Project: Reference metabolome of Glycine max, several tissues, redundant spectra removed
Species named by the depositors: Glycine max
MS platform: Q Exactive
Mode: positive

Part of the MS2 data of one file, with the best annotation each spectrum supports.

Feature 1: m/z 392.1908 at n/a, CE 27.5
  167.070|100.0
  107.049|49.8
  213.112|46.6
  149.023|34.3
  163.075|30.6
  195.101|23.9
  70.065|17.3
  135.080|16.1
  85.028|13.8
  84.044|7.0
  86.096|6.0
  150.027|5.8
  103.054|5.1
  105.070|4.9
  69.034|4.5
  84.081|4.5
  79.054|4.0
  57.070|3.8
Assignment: Likely formula C17H26O9 ([M+NH4]+, ion C17H30NO9+). Confidence 0.97.
Fragment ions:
m/z 69.034 C4H5O+
m/z 79.054 C6H7+
m/z 85.028 C4H5O2+
m/z 103.054 C8H7+
m/z 105.070 C8H9+
m/z 107.049 C7H7O+
m/z 135.080 C9H11O+
m/z 149.023 C8H5O3+
m/z 163.075 C10H11O2+
m/z 167.070 C9H11O3+
m/z 195.101 C11H15O3+
m/z 213.112 C11H17O4+
Chance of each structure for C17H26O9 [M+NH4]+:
Dihydrosyringin, COc1cc(CCCO)cc(OC)c1OC1OC(CO)C(O)C(O)C1O: 47%
other: 53%

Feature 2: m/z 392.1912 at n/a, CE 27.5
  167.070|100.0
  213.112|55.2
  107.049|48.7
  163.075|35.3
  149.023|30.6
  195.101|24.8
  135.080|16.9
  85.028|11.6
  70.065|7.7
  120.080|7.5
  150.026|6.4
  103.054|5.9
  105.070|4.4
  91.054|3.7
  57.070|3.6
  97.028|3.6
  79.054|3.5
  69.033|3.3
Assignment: Ion formula C17H30NO9+; adduct and structure open. Confidence 1.00.
Fragment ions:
m/z 85.028 C4H5O2+
m/z 103.054 C8H7+
m/z 105.070 C8H9+
m/z 107.049 C7H7O+
m/z 135.080 C9H11O+
m/z 149.023 C8H5O3+
m/z 163.075 C10H11O2+
m/z 167.070 C9H11O3+
m/z 195.101 C11H15O3+
m/z 213.112 C11H17O4+

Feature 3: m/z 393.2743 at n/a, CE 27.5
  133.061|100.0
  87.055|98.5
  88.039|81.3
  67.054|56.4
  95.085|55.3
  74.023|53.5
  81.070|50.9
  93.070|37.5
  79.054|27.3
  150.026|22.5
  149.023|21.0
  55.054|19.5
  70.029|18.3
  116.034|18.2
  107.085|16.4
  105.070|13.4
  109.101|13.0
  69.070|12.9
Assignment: Likely formula C22H36N2O4 ([M+H]+, ion C22H37N2O4+). Confidence 0.97.
Fragment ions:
m/z 55.054 C4H7+
m/z 67.054 C5H7+
m/z 69.070 C5H9+
m/z 70.029 C3H4NO+
m/z 74.023 C2H4NO2+
m/z 79.054 C6H7+
m/z 81.070 C6H9+
m/z 87.055 C3H7N2O+
m/z 88.039 C3H6NO2+
m/z 93.070 C7H9+
m/z 95.085 C7H11+
m/z 105.070 C8H9+
m/z 107.085 C8H11+
m/z 109.101 C8H13+
m/z 116.034 C4H6NO3+
m/z 133.061 C4H9N2O3+
m/z 149.023 C8H5O3+

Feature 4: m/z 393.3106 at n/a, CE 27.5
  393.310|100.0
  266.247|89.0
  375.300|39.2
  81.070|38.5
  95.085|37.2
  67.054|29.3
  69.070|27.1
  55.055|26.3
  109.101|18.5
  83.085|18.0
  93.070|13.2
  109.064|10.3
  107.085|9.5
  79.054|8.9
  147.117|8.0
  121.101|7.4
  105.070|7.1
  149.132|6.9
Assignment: Ion formula C23H41N2O3+; adduct and structure open. Confidence 0.96.
Fragment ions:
m/z 55.055 C4H7+
m/z 67.054 C5H7+
m/z 69.070 C5H9+
m/z 79.054 C6H7+
m/z 81.070 C6H9+
m/z 83.085 C6H11+
m/z 93.070 C7H9+
m/z 95.085 C7H11+
m/z 105.070 C8H9+
m/z 107.085 C8H11+
m/z 109.064 C7H9O+
m/z 109.101 C8H13+
m/z 121.101 C9H13+
m/z 147.117 C11H15+
m/z 149.132 C11H17+
m/z 266.247 C17H32NO+
m/z 375.300 C23H39N2O2+ (loss of H2O)
m/z 393.310 C23H41N2O3+ (precursor)

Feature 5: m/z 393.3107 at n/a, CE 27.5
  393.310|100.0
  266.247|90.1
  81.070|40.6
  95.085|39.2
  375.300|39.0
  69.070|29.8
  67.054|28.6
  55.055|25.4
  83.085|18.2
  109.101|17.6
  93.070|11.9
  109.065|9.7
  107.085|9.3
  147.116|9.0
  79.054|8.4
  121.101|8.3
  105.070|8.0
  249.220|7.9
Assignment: Ion formula C23H41N2O3+; adduct and structure open. Confidence 0.96.
Fragment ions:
m/z 55.055 C4H7+
m/z 67.054 C5H7+
m/z 69.070 C5H9+
m/z 79.054 C6H7+
m/z 81.070 C6H9+
m/z 83.085 C6H11+
m/z 93.070 C7H9+
m/z 95.085 C7H11+
m/z 105.070 C8H9+
m/z 107.085 C8H11+
m/z 109.065 C7H9O+
m/z 109.101 C8H13+
m/z 121.101 C9H13+
m/z 147.116 C11H15+
m/z 249.220 C17H29O+
m/z 266.247 C17H32NO+
m/z 375.300 C23H39N2O2+ (loss of H2O)
m/z 393.310 C23H41N2O3+ (precursor)

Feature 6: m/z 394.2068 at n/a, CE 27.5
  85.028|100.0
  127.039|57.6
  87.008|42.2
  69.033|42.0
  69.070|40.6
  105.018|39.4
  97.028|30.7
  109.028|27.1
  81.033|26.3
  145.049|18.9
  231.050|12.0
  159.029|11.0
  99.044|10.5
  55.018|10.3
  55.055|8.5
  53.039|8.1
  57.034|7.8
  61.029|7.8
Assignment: Likely formula C17H28O9 ([M+NH4]+, ion C17H32NO9+). Confidence 0.99.
Fragment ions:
m/z 53.039 C4H5+
m/z 55.018 C3H3O+
m/z 55.055 C4H7+
m/z 57.034 C3H5O+
m/z 61.029 C2H5O2+
m/z 69.033 C4H5O+
m/z 69.070 C5H9+
m/z 81.033 C5H5O+
m/z 85.028 C4H5O2+
m/z 87.008 C3H3O3+
m/z 97.028 C5H5O2+
m/z 99.044 C5H7O2+
m/z 105.018 C3H5O4+
m/z 109.028 C6H5O2+
m/z 127.039 C6H7O3+
m/z 145.049 C6H9O4+
m/z 159.029 C6H7O5+
Chance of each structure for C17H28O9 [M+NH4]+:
C=CCCCCCCOC1OC(COC(=O)CC(=O)O)C(O)C(O)C1O (in silico): 14%
other: 86%

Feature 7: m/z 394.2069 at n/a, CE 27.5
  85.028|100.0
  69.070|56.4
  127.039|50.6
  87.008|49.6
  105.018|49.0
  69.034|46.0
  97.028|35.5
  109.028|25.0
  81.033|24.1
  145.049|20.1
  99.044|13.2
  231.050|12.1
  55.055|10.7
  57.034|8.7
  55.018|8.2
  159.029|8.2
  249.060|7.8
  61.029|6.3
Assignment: Likely formula C17H28O9 ([M+NH4]+, ion C17H32NO9+). Confidence 0.99.
Fragment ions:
m/z 55.018 C3H3O+
m/z 55.055 C4H7+
m/z 57.034 C3H5O+
m/z 61.029 C2H5O2+
m/z 69.034 C4H5O+
m/z 69.070 C5H9+
m/z 81.033 C5H5O+
m/z 85.028 C4H5O2+
m/z 87.008 C3H3O3+
m/z 97.028 C5H5O2+
m/z 99.044 C5H7O2+
m/z 105.018 C3H5O4+
m/z 109.028 C6H5O2+
m/z 127.039 C6H7O3+
m/z 145.049 C6H9O4+
m/z 159.029 C6H7O5+
m/z 249.060 C9H13O8+
Chance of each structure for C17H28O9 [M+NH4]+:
C=CCCCCCCOC1OC(COC(=O)CC(=O)O)C(O)C(O)C1O (in silico): 14%
other: 86%

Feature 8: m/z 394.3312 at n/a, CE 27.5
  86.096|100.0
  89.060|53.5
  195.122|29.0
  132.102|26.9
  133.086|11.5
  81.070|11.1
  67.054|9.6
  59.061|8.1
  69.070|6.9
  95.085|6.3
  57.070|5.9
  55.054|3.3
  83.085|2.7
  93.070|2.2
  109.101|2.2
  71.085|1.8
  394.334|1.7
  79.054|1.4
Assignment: Likely formula C24H43NO3 ([M+H]+, ion C24H44NO3+). Class: Carboxylic acids and derivatives. Confidence 0.96.
Fragment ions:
m/z 57.070 C4H9+
m/z 67.054 C5H7+
m/z 69.070 C5H9+
m/z 81.070 C6H9+
m/z 86.096 C5H12N+
m/z 95.085 C7H11+
m/z 132.102 C6H14NO2+
m/z 394.334 C24H44NO3+ (precursor)

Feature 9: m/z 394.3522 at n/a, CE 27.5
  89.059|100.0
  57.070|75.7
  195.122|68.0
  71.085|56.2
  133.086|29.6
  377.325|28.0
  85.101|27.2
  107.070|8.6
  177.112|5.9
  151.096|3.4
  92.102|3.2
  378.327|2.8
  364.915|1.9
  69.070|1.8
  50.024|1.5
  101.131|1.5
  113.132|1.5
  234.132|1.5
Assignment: Likely formula C21H44O5 ([M+NH4]+, ion C21H48NO5+). Class: Organooxygen compounds. Confidence 0.99.
Fragment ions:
m/z 57.070 C4H9+
m/z 71.085 C5H11+
m/z 85.101 C6H13+
m/z 107.070 C4H11O3+
m/z 195.122 C8H19O5+
m/z 377.325 C21H45O5+ (loss of NH3)
Chance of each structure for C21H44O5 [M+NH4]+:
2-[2-[2-(2-tridecoxyethoxy)ethoxy]ethoxy]ethanol, CCCCCCCCCCCCCOCCOCCOCCOCCO: 30%
2-[2-[2-[2-(11-methyldodecoxy)ethoxy]ethoxy]ethoxy]ethanol, CC(C)CCCCCCCCCCOCCOCCOCCOCCO: 5%
other: 65%

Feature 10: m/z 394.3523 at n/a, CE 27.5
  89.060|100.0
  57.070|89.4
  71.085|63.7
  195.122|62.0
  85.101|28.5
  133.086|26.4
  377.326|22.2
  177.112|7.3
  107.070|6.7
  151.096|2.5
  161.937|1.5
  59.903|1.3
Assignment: Likely formula C21H44O5 ([M+NH4]+, ion C21H48NO5+). Confidence 0.98.
Fragment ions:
m/z 57.070 C4H9+
m/z 71.085 C5H11+
m/z 85.101 C6H13+
m/z 107.070 C4H11O3+
m/z 195.122 C8H19O5+
m/z 377.326 C21H45O5+ (loss of NH3)
Chance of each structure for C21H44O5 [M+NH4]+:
2-[2-[2-(2-tridecoxyethoxy)ethoxy]ethoxy]ethanol, CCCCCCCCCCCCCOCCOCCOCCOCCO: 30%
2-[2-[2-[2-(11-methyldodecoxy)ethoxy]ethoxy]ethoxy]ethanol, CC(C)CCCCCCCCCCOCCOCCOCCOCCO: 5%
other: 65%

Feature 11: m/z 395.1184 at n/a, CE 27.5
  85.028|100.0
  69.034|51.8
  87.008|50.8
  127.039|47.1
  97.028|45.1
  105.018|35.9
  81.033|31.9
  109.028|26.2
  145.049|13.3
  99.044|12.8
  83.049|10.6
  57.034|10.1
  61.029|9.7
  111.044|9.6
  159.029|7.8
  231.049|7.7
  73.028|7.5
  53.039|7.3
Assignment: Tentative composition C15H23O12+. Confidence 0.73.
Fragment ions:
m/z 53.039 C4H5+
m/z 57.034 C3H5O+
m/z 61.029 C2H5O2+
m/z 69.034 C4H5O+
m/z 73.028 C3H5O2+
m/z 81.033 C5H5O+
m/z 83.049 C5H7O+
m/z 85.028 C4H5O2+
m/z 87.008 C3H3O3+
m/z 97.028 C5H5O2+
m/z 99.044 C5H7O2+
m/z 105.018 C3H5O4+
m/z 109.028 C6H5O2+
m/z 111.044 C6H7O2+
m/z 127.039 C6H7O3+
m/z 145.049 C6H9O4+
m/z 159.029 C6H7O5+
m/z 231.049 C9H11O7+

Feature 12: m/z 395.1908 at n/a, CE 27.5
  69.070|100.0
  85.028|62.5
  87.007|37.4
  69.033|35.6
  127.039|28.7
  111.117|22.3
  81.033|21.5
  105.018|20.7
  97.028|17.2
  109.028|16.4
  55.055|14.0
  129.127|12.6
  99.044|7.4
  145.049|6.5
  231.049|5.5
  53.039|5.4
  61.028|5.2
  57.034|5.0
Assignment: Level 3: related to the [M+H]+ ion of 1-Octen-3-yl primeveroside, C=CC(CCCCC)OC1OC(COC2OCC(O)C(O)C2O)C(O)C(O)C1O, with -C2H4 (-28.0313 Da). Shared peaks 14, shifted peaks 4. Ion C17H31O10+, neutral C17H30O10. The scaffold is a hypothesis.
Fragment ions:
m/z 53.039 C4H5+
m/z 55.055 C4H7+
m/z 57.034 C3H5O+
m/z 61.028 C2H5O2+
m/z 69.033 C4H5O+
m/z 69.070 C5H9+
m/z 81.033 C5H5O+
m/z 85.028 C4H5O2+
m/z 87.007 C3H3O3+
m/z 97.028 C5H5O2+
m/z 99.044 C5H7O2+
m/z 105.018 C3H5O4+
m/z 109.028 C6H5O2+
m/z 111.117 C8H15+
m/z 127.039 C6H7O3+
m/z 145.049 C6H9O4+

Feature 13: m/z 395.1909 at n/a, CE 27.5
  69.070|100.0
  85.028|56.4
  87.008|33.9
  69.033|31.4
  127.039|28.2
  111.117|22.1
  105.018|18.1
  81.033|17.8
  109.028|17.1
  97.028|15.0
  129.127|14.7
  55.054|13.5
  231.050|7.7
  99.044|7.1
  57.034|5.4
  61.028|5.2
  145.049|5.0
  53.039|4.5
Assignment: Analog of 1-Octen-3-yl primeveroside (C=CC(CCCCC)OC1OC(COC2OCC(O)C(O)C2O)C(O)C(O)C1O); mass difference -28.0313, -C2H4. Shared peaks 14, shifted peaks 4. So [M+H]+ of C17H30O10. The formula is firmer than the structure.
Fragment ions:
m/z 53.039 C4H5+
m/z 55.054 C4H7+
m/z 57.034 C3H5O+
m/z 61.028 C2H5O2+
m/z 69.033 C4H5O+
m/z 69.070 C5H9+
m/z 81.033 C5H5O+
m/z 85.028 C4H5O2+
m/z 87.008 C3H3O3+
m/z 97.028 C5H5O2+
m/z 99.044 C5H7O2+
m/z 105.018 C3H5O4+
m/z 109.028 C6H5O2+
m/z 111.117 C8H15+
m/z 127.039 C6H7O3+
m/z 145.049 C6H9O4+

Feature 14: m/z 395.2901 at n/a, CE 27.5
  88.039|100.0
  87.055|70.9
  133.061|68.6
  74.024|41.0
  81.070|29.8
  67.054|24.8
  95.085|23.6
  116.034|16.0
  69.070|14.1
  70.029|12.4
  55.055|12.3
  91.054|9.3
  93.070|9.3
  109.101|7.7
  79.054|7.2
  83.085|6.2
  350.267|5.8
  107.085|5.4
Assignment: FA 18:2 amide of asparagine, C22H38N2O4, [M+H]+ (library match).
Fragment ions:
m/z 55.055 C4H7+
m/z 67.054 C5H7+
m/z 69.070 C5H9+
m/z 70.029 C3H4NO+
m/z 74.024 C2H4NO2+
m/z 79.054 C6H7+
m/z 81.070 C6H9+
m/z 83.085 C6H11+
m/z 87.055 C3H7N2O+
m/z 88.039 C3H6NO2+
m/z 91.054 C7H7+
m/z 93.070 C7H9+
m/z 95.085 C7H11+
m/z 107.085 C8H11+
m/z 109.101 C8H13+
m/z 116.034 C4H6NO3+
m/z 133.061 C4H9N2O3+

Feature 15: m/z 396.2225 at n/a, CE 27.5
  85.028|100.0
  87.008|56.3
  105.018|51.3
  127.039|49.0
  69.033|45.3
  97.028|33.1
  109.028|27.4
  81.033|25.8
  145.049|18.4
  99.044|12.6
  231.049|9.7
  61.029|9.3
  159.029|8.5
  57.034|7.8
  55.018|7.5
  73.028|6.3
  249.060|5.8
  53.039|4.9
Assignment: Likely formula C17H30O9 ([M+NH4]+, ion C17H34NO9+). Confidence 0.97.
Fragment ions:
m/z 53.039 C4H5+
m/z 55.018 C3H3O+
m/z 57.034 C3H5O+
m/z 61.029 C2H5O2+
m/z 69.033 C4H5O+
m/z 73.028 C3H5O2+
m/z 81.033 C5H5O+
m/z 85.028 C4H5O2+
m/z 87.008 C3H3O3+
m/z 97.028 C5H5O2+
m/z 99.044 C5H7O2+
m/z 105.018 C3H5O4+
m/z 109.028 C6H5O2+
m/z 127.039 C6H7O3+
m/z 145.049 C6H9O4+
m/z 159.029 C6H7O5+
Chance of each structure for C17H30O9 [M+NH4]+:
CCCCCCCCOC1OC(COC(=O)CC(=O)O)C(O)C(O)C1O (in silico): 17%
other: 83%

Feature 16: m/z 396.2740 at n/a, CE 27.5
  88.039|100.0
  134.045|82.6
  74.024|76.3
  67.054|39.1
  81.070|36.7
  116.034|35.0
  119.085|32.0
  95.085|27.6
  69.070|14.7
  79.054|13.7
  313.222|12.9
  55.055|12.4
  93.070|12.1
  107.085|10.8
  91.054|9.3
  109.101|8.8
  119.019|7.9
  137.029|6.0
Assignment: Likely formula C22H37NO5 ([M+H]+, ion C22H38NO5+). Class: Carboxylic acids and derivatives. Confidence 0.94.
Fragment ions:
m/z 55.055 C4H7+
m/z 67.054 C5H7+
m/z 69.070 C5H9+
m/z 74.024 C2H4NO2+
m/z 79.054 C6H7+
m/z 81.070 C6H9+
m/z 88.039 C3H6NO2+
m/z 91.054 C7H7+
m/z 93.070 C7H9+
m/z 95.085 C7H11+
m/z 107.085 C8H11+
m/z 109.101 C8H13+
m/z 116.034 C4H6NO3+
m/z 119.085 C9H11+
m/z 134.045 C4H8NO4+

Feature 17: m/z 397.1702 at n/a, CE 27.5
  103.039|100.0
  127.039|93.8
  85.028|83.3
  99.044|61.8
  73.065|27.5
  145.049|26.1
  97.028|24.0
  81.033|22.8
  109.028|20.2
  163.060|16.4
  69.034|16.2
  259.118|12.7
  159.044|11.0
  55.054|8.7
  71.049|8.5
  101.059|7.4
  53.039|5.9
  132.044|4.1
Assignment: Likely formula C16H28O11 ([M+H]+, ion C16H29O11+). Confidence 0.95.
Fragment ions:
m/z 53.039 C4H5+
m/z 55.054 C4H7+
m/z 69.034 C4H5O+
m/z 71.049 C4H7O+
m/z 73.065 C4H9O+
m/z 81.033 C5H5O+
m/z 85.028 C4H5O2+
m/z 97.028 C5H5O2+
m/z 99.044 C5H7O2+
m/z 101.059 C5H9O2+
m/z 103.039 C4H7O3+
m/z 109.028 C6H5O2+
m/z 127.039 C6H7O3+
m/z 145.049 C6H9O4+
m/z 159.044 C10H7O2+
m/z 163.060 C6H11O5+
m/z 259.118 C12H19O6+

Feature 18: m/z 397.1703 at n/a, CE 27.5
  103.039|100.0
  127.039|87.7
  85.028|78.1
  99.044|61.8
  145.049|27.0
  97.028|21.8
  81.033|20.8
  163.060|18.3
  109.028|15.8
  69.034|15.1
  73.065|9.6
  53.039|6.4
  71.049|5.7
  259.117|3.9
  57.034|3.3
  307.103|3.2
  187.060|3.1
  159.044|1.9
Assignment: Likely formula C16H28O11 ([M+H]+, ion C16H29O11+). Class: Saccharolipids. Confidence 0.96.
Fragment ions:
m/z 53.039 C4H5+
m/z 69.034 C4H5O+
m/z 71.049 C4H7O+
m/z 73.065 C4H9O+
m/z 81.033 C5H5O+
m/z 85.028 C4H5O2+
m/z 97.028 C5H5O2+
m/z 99.044 C5H7O2+
m/z 103.039 C4H7O3+
m/z 109.028 C6H5O2+
m/z 127.039 C6H7O3+
m/z 145.049 C6H9O4+
m/z 163.060 C6H11O5+

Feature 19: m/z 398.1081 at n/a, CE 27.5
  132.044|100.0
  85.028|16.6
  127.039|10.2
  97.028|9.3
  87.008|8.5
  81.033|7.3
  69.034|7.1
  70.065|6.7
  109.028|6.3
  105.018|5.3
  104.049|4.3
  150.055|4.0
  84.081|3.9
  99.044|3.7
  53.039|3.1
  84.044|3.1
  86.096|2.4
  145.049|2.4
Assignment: Ion formula C17H20NO10+; adduct and structure open. Confidence 0.99.
Fragment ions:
m/z 69.034 C4H5O+
m/z 70.065 C4H8N+
m/z 81.033 C5H5O+
m/z 85.028 C4H5O2+
m/z 87.008 C3H3O3+
m/z 97.028 C5H5O2+
m/z 104.049 C7H6N+
m/z 105.018 C3H5O4+
m/z 109.028 C6H5O2+
m/z 127.039 C6H7O3+
m/z 132.044 C8H6NO+
m/z 150.055 C8H8NO2+

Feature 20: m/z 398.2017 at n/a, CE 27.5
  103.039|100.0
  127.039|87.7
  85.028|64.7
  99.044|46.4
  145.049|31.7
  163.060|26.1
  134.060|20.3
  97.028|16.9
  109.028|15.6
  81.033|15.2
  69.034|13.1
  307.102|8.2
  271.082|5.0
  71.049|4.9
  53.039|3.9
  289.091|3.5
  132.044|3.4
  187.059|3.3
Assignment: Ion formula C16H32NO10+; adduct and structure open. Confidence 1.00.
Fragment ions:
m/z 69.034 C4H5O+
m/z 71.049 C4H7O+
m/z 81.033 C5H5O+
m/z 85.028 C4H5O2+
m/z 97.028 C5H5O2+
m/z 99.044 C5H7O2+
m/z 103.039 C4H7O3+
m/z 109.028 C6H5O2+
m/z 127.039 C6H7O3+
m/z 145.049 C6H9O4+
m/z 163.060 C6H11O5+

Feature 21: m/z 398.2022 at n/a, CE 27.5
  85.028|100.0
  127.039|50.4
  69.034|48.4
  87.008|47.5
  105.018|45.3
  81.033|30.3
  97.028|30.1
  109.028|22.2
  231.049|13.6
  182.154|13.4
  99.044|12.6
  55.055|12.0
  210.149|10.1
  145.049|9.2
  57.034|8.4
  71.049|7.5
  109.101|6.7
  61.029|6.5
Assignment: Likely formula C16H28O10 ([M+NH4]+, ion C16H32NO10+). Confidence 0.94.
Fragment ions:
m/z 55.055 C4H7+
m/z 57.034 C3H5O+
m/z 61.029 C2H5O2+
m/z 69.034 C4H5O+
m/z 71.049 C4H7O+
m/z 81.033 C5H5O+
m/z 85.028 C4H5O2+
m/z 87.008 C3H3O3+
m/z 97.028 C5H5O2+
m/z 99.044 C5H7O2+
m/z 105.018 C3H5O4+
m/z 109.028 C6H5O2+
m/z 109.101 C8H13+
m/z 127.039 C6H7O3+
m/z 145.049 C6H9O4+
m/z 182.154 C11H20NO+
m/z 210.149 C12H20NO2+

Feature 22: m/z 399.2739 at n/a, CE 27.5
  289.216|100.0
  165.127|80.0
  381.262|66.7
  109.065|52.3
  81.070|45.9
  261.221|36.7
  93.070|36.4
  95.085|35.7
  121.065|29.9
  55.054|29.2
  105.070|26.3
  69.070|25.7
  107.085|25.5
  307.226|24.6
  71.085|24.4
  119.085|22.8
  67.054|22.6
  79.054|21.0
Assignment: Likely formula C22H38O6 ([M+H]+, ion C22H39O6+). Confidence 0.85.
Fragment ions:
m/z 55.054 C4H7+
m/z 67.054 C5H7+
m/z 69.070 C5H9+
m/z 71.085 C5H11+
m/z 79.054 C6H7+
m/z 81.070 C6H9+
m/z 93.070 C7H9+
m/z 95.085 C7H11+
m/z 105.070 C8H9+
m/z 107.085 C8H11+
m/z 109.065 C7H9O+
m/z 119.085 C9H11+
m/z 121.065 C8H9O+
m/z 165.127 C11H17O+
m/z 261.221 C18H29O+
m/z 289.216 C19H29O2+
m/z 307.226 C19H31O3+ (loss of C3H8O3)
m/z 381.262 C22H37O5+ (loss of H2O)

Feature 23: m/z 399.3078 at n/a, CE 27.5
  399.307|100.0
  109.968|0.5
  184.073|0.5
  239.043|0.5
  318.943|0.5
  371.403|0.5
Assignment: Unknown.

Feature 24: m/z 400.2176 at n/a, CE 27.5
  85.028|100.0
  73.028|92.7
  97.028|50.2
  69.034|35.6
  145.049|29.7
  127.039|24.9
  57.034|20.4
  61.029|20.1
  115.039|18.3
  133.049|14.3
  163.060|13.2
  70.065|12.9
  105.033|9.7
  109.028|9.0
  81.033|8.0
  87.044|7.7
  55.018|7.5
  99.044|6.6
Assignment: Likely formula C16H30O10 ([M+NH4]+, ion C16H34NO10+). Confidence 0.98.
Fragment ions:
m/z 55.018 C3H3O+
m/z 57.034 C3H5O+
m/z 61.029 C2H5O2+
m/z 69.034 C4H5O+
m/z 73.028 C3H5O2+
m/z 81.033 C5H5O+
m/z 85.028 C4H5O2+
m/z 87.044 C4H7O2+
m/z 97.028 C5H5O2+
m/z 99.044 C5H7O2+
m/z 105.033 C7H5O+
m/z 109.028 C6H5O2+
m/z 115.039 C5H7O3+
m/z 127.039 C6H7O3+
m/z 133.049 C5H9O4+
m/z 145.049 C6H9O4+
m/z 163.060 C6H11O5+
Chance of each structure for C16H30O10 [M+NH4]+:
CC(C)CCOC1OC(COC2OCC(O)C(O)C2O)C(O)C(O)C1O: 10%
CCCCCOC1OC(COC2OCC(O)C(O)C2O)C(O)C(O)C1O (in silico): 8%
other: 82%

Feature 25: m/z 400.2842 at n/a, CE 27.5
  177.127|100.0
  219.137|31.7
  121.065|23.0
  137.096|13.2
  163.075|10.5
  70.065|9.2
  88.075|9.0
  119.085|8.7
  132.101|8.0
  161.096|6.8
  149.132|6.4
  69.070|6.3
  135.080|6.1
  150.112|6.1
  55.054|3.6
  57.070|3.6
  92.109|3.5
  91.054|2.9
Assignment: Likely formula C25H34O3 ([M+NH4]+, ion C25H38NO3+). Class: Benzene and substituted derivatives. Confidence 0.99.
Fragment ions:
m/z 69.070 C5H9+
m/z 119.085 C9H11+
m/z 121.065 C8H9O+
m/z 135.080 C9H11O+
m/z 137.096 C9H13O+
m/z 149.132 C11H17+
m/z 150.112 C6H16NO3+
m/z 161.096 C11H13O+
m/z 163.075 C10H11O2+
m/z 177.127 C12H17O+
m/z 219.137 C14H19O2+
Chance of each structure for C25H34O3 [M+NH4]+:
CC(=O)Oc1c(Cc2cc(C)cc(C(C)(C)C)c2O)cc(C)cc1C(C)(C)C: 28%
other: 72%

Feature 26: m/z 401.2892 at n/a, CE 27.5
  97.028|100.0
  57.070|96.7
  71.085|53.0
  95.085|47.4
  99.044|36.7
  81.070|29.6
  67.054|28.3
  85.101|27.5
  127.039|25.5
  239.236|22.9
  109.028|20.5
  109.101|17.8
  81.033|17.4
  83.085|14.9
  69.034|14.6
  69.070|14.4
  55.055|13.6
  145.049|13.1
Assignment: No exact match. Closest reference: Ascorbyl palmitate, CCCCCCCCCCCCCCCC(=O)OCC(O)C1OC(=O)C(O)=C1O ([M+H]+ 415.2690), shifted by -13.9793 (+H2 -O). (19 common, 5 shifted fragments) Ion C22H41O6+, neutral C22H40O6. Reads as a carbonyl reduced to CH2. Treat the relationship as a lead only.
Fragment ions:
m/z 55.055 C4H7+
m/z 57.070 C4H9+
m/z 67.054 C5H7+
m/z 69.034 C4H5O+
m/z 69.070 C5H9+
m/z 71.085 C5H11+
m/z 81.033 C5H5O+
m/z 81.070 C6H9+
m/z 83.085 C6H11+
m/z 85.101 C6H13+
m/z 95.085 C7H11+
m/z 97.028 C5H5O2+
m/z 99.044 C5H7O2+
m/z 109.101 C8H13+
m/z 127.039 C6H7O3+
m/z 145.049 C6H9O4+
m/z 239.236 C16H31O+

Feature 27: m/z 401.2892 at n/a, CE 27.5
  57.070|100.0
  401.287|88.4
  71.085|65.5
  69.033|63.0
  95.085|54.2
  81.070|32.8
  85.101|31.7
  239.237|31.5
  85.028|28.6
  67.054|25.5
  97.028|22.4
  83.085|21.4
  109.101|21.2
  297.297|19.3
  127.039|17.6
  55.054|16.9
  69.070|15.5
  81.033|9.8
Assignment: Unassigned.

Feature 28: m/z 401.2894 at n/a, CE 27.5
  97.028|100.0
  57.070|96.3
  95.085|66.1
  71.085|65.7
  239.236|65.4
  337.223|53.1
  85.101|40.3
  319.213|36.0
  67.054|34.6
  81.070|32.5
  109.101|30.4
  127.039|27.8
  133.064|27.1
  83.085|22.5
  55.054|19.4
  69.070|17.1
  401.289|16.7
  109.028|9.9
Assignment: Ion formula C22H41O6+; adduct and structure open. Confidence 1.00.
Fragment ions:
m/z 55.054 C4H7+
m/z 57.070 C4H9+
m/z 67.054 C5H7+
m/z 69.070 C5H9+
m/z 71.085 C5H11+
m/z 81.070 C6H9+
m/z 83.085 C6H11+
m/z 85.101 C6H13+
m/z 95.085 C7H11+
m/z 97.028 C5H5O2+
m/z 109.028 C6H5O2+
m/z 109.101 C8H13+
m/z 127.039 C6H7O3+
m/z 133.064 C9H9O+
m/z 239.236 C16H31O+
m/z 401.289 C22H41O6+ (precursor)

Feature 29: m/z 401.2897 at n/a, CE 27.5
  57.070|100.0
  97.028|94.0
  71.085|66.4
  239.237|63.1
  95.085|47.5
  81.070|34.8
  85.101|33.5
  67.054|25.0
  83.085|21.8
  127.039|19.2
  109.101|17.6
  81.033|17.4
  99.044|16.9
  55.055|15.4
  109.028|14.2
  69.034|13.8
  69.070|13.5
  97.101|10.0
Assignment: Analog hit: Ascorbyl palmitate | CCCCCCCCCCCCCCCC(=O)OCC(O)C1OC(=O)C(O)=C1O | [M+H]+ | delta -13.9793 | +H2 -O. 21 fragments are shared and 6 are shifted. Ion C22H41O6+, neutral C22H40O6. Suggests a carbonyl reduced to CH2. The scaffold is a hypothesis.
Fragment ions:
m/z 55.055 C4H7+
m/z 57.070 C4H9+
m/z 67.054 C5H7+
m/z 69.034 C4H5O+
m/z 69.070 C5H9+
m/z 71.085 C5H11+
m/z 81.033 C5H5O+
m/z 81.070 C6H9+
m/z 83.085 C6H11+
m/z 85.101 C6H13+
m/z 95.085 C7H11+
m/z 97.028 C5H5O2+
m/z 97.101 C7H13+
m/z 99.044 C5H7O2+
m/z 109.101 C8H13+
m/z 127.039 C6H7O3+
m/z 239.237 C16H31O+
